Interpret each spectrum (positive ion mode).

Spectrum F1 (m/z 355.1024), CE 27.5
• 89.039 → 90 (C7H5+)
• 117.034 → 104 (C8H5O+)
• 119.049 → 41
• 135.044 → 210 (C8H7O2+)
• 145.028 → 139 (C9H5O2+)
• 147.044 → 159
• 163.039 → 1000 (C9H7O3+)
• 164.042 → 37
What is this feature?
Neutral formula C16H18O9 ([M+H]+); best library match Chlorogenic Acid, SMILES O=C(C=Cc1ccc(O)c(O)c1)OC1CC(O)(C(=O)O)CC(O)C1O. The spectrum does not separate it from Cryptochlorogenic acid (O=C(C=Cc1ccc(O)c(O)c1)OC1C(O)CC(O)(C(=O)O)CC1O). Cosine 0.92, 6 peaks.

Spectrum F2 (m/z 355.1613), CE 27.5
• 70.066 → 117 (C4H8N+)
• 91.058 → 53
• 112.087 → 32
• 158.093 → 43 (C6H12N3O2+)
• 171.065 → 32
• 181.050 → 1000 (C9H9O4+)
• 182.053 → 34
• 194.081 → 79 (C10H12NO3+)
• 338.135 → 62 (C15H20N3O6+)
• 355.161 → 415 (precursor)
What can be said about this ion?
Ion C15H23N4O6+, likely [M+H]+ of C15H22N4O6; structure open. Likely class: Carboxylic acids and derivatives. Confidence 0.99.
Candidates for C15H22N4O6 [M+H]+, with the chance of each: COc1cc(C(=O)NC(CCCNC(=N)N)C(=O)O)cc(OC)c1O (in silico) (19%); something else (81%)

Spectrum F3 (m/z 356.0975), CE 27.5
• 147.044 → 146 (C9H7O2+)
• 163.039 → 271 (C9H7O3+)
• 164.042 → 171
• 203.034 → 1000 (C11H7O4+)
• 205.050 → 85 (C11H9O4+)
• 215.034 → 86 (C12H7O4+)
• 231.028 → 115
• 279.050 → 204 (C13H11O7+)
• 291.050 → 153 (C14H11O7+)
• 339.070 → 90
Identity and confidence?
Ion C15H18NO9+, likely [M+NH4]+ of C15H14O9; structure open. Confidence 0.97.

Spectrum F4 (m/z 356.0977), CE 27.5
• 70.066 → 31
• 72.082 → 91
• 91.055 → 81 (C7H7+)
• 116.071 → 55
• 119.050 → 238 (C8H7O+)
• 147.044 → 1000 (C9H7O2+)
• 148.047 → 33
Best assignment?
The ion is C15H18NO9+. Confidence 0.96.

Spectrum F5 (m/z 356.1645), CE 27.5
• 53.040 → 55 (C4H5+)
• 95.050 → 77 (C6H7O+)
• 105.034 → 1000 (C7H5O+)
• 356.165 → 34 (precursor)
Best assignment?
Best ion formula, uncertain: C24H22NO2+. Confidence 0.74.

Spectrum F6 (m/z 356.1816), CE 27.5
• 70.066 → 1000 (C4H8N+)
• 74.061 → 88 (C3H8NO+)
• 116.071 → 175 (C5H10NO2+)
• 213.123 → 727 (C10H17N2O3+)
Best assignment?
Ion C16H26N3O6+, likely [M+H]+ of C16H25N3O6; structure open. Likely class: Polypeptides. Confidence 0.99.

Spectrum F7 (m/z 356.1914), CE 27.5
• 57.034 → 69 (C3H5O+)
• 85.029 → 207 (C4H5O2+)
• 86.097 → 100
• 95.086 → 514 (C7H11+)
• 105.034 → 222 (C7H5O+)
• 106.037 → 150
• 113.096 → 710 (C7H13O+)
• 123.081 → 73 (C8H11O+)
• 131.107 → 1000 (C7H15O2+)
• 177.112 → 209 (C8H17O4+)
What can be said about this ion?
Ion C14H30NO9+, likely [M+NH4]+ of C14H26O9; structure open. Confidence 0.96.

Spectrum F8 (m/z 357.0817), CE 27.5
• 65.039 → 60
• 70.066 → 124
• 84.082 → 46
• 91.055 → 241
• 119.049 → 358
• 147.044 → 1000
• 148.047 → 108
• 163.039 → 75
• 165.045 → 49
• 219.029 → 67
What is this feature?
Not annotated.

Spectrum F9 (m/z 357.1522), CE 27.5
• 185.042 → 127 (C6H10NaO5+)
• 195.099 → 791 (C9H16NaO3+)
• 196.102 → 28
• 357.152 → 1000 (precursor)
Best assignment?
Ion C15H26NaO8+, likely [M+Na]+ of C15H26O8; structure open. Confidence 0.98.

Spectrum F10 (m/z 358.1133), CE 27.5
• 119.049 → 129 (C8H7O+)
• 123.044 → 230 (C7H7O2+)
• 147.044 → 1000 (C9H7O2+)
• 149.060 → 55 (C9H9O2+)
• 165.055 → 137 (C9H9O3+)
• 187.039 → 62 (C11H7O3+)
• 189.056 → 107 (C11H9O3+)
• 217.050 → 208 (C12H9O4+)
• 263.055 → 360 (C13H11O6+)
• 323.075 → 336
What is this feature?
Ion C15H20NO9+, likely [M+NH4]+ of C15H16O9; structure open. Confidence 0.99.

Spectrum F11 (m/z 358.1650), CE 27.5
• 89.039 → 78 (C7H5+)
• 117.034 → 259 (C8H5O+)
• 145.028 → 561 (C9H5O2+)
• 149.060 → 84 (C9H9O2+)
• 150.068 → 43
• 165.091 → 65 (C10H13O2+)
• 177.055 → 1000 (C10H9O3+)
• 178.058 → 48
What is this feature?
The ion is C20H24NO5+. Confidence 1.00.

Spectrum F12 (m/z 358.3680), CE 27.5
• 57.071 → 72 (C4H9+)
• 58.066 → 8
• 70.066 → 146
• 71.086 → 36 (C5H11+)
• 85.102 → 14 (C6H13+)
• 88.076 → 178
• 102.092 → 46
• 106.087 → 92
• 340.357 → 69 (C22H46NO+)
• 358.368 → 1000 (precursor)
What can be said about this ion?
The ion is C22H48NO2+. Confidence 1.00.

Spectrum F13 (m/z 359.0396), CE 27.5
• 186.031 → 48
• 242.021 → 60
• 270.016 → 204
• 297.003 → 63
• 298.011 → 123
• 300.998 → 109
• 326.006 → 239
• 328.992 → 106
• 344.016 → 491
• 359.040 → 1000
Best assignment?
Ion C17H11O9+, likely [M+H]+ of C17H10O9; structure open. Confidence 1.00.

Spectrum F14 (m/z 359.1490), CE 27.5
• 57.034 → 1000 (C3H5O+)
• 137.060 → 330 (C8H9O2+)
• 161.060 → 508 (C10H9O2+)
• 189.091 → 177 (C12H13O2+)
• 193.086 → 195 (C11H13O3+)
• 217.086 → 154 (C13H13O3+)
• 253.086 → 242 (C16H13O3+)
• 285.112 → 153 (C17H17O4+)
• 309.112 → 340 (C19H17O4+)
• 341.138 → 293 (C20H21O5+)
Identity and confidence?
The ion is C20H23O6+. Confidence 1.00.

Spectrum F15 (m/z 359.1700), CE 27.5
• 85.029 → 96 (C4H5O2+)
• 105.070 → 75 (C8H9+)
• 107.086 → 384 (C8H11+)
• 119.086 → 58 (C9H11+)
• 121.102 → 59 (C9H13+)
• 133.101 → 208 (C10H13+)
• 151.112 → 71 (C10H15O+)
• 167.107 → 143 (C10H15O2+)
• 179.107 → 156 (C11H15O2+)
• 197.117 → 1000 (C11H17O3+)
Best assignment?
Ion C17H27O8+, likely [M+H]+ of C17H26O8; structure open. Confidence 0.98.

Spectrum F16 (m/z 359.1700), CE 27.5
• 69.034 → 71 (C4H5O+)
• 85.029 → 288 (C4H5O2+)
• 93.070 → 79 (C7H9+)
• 105.070 → 94 (C8H9+)
• 107.086 → 198 (C8H11+)
• 133.101 → 240 (C10H13+)
• 135.117 → 223 (C10H15+)
• 161.096 → 126 (C11H13O+)
• 179.107 → 414 (C11H15O2+)
• 197.117 → 1000 (C11H17O3+)
What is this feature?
Ion C17H27O8+, likely [M+H]+ of C17H26O8; structure open. Confidence 0.99.
Candidates for C17H26O8 [M+H]+, with the chance of each: CC1(C)CC(OC2OC(CO)C(O)C(O)C2O)CC2(C)OC(=O)C=C12 (38%); something else (62%)

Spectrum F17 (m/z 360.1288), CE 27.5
• 70.066 → 74
• 117.034 → 82 (C8H5O+)
• 121.029 → 34
• 135.044 → 38
• 145.029 → 173 (C9H5O2+)
• 149.024 → 1000 (C8H5O3+)
• 163.039 → 668 (C9H7O3+)
• 177.055 → 291 (C10H9O3+)
• 181.050 → 271 (C9H9O4+)
Best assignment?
Ion C15H22NO9+, likely [M+NH4]+ of C15H18O9; structure open. Confidence 0.96.
Candidates for C15H18O9 [M+NH4]+, with the chance of each: COC(=O)c1ccccc1C(=O)OC1OC(CO)C(O)C(O)C1O (in silico) (15%); something else (85%)

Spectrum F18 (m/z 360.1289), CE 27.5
• 85.029 → 125 (C4H5O2+)
• 89.039 → 42 (C7H5+)
• 97.029 → 33
• 117.034 → 77 (C8H5O+)
• 135.044 → 158 (C8H7O2+)
• 145.029 → 128 (C9H5O2+)
• 145.049 → 33
• 163.039 → 1000 (C9H7O3+)
• 164.042 → 42
• 181.050 → 374 (C9H9O4+)
Which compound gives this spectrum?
Glucocaffeic acid, O=C(O)C=Cc1ccc(OC2OC(CO)C(O)C(O)C2O)c(O)c1 or a close isomer (C15H18O9, [M+NH4]+). Confidence 0.92.
Candidates for C15H18O9 [M+NH4]+, with the chance of each: Glucocaffeic acid, O=C(O)C=Cc1ccc(OC2OC(CO)C(O)C(O)C2O)c(O)c1 (22%); Caffeic acid 3-glucoside, O=C(O)C=Cc1ccc(O)c(OC2OC(CO)C(O)C(O)C2O)c1 (21%); Caffeic acid hexoside, O=C(C=Cc1ccc(O)c(O)c1)OC1OC(CO)C(O)C(O)C1O (11%); something else (46%)

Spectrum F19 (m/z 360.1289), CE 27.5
• 72.082 → 132
• 85.029 → 131 (C4H5O2+)
• 86.061 → 62
• 86.097 → 49
• 97.029 → 42 (C5H5O2+)
• 117.034 → 71 (C8H5O+)
• 135.044 → 142 (C8H7O2+)
• 145.029 → 122 (C9H5O2+)
• 163.039 → 1000 (C9H7O3+)
• 181.050 → 427 (C9H9O4+)
Best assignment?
Glucocaffeic acid, O=C(O)C=Cc1ccc(OC2OC(CO)C(O)C(O)C2O)c(O)c1 or a close isomer (C15H18O9, [M+NH4]+). Confidence 0.90.
Candidates for C15H18O9 [M+NH4]+, with the chance of each: Glucocaffeic acid, O=C(O)C=Cc1ccc(OC2OC(CO)C(O)C(O)C2O)c(O)c1 (22%); Caffeic acid 3-glucoside, O=C(O)C=Cc1ccc(O)c(OC2OC(CO)C(O)C(O)C2O)c1 (21%); Caffeic acid hexoside, O=C(C=Cc1ccc(O)c(O)c1)OC1OC(CO)C(O)C(O)C1O (11%); something else (46%)

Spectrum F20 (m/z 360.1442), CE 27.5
• 123.044 → 197 (C7H7O2+)
• 147.044 → 70 (C9H7O2+)
• 163.076 → 145 (C10H11O2+)
• 173.060 → 81 (C11H9O2+)
• 179.070 → 61 (C10H11O3+)
• 190.086 → 121 (C11H12NO2+)
• 191.070 → 631 (C11H11O3+)
• 198.074 → 64
• 208.097 → 1000 (C11H14NO3+)
• 360.146 → 183 (precursor)
Identity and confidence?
The ion is C19H22NO6+. Confidence 0.99.

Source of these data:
Organism listed for the study: Persicaria chinensis
Mass spectrometer: Q Exactive
Study: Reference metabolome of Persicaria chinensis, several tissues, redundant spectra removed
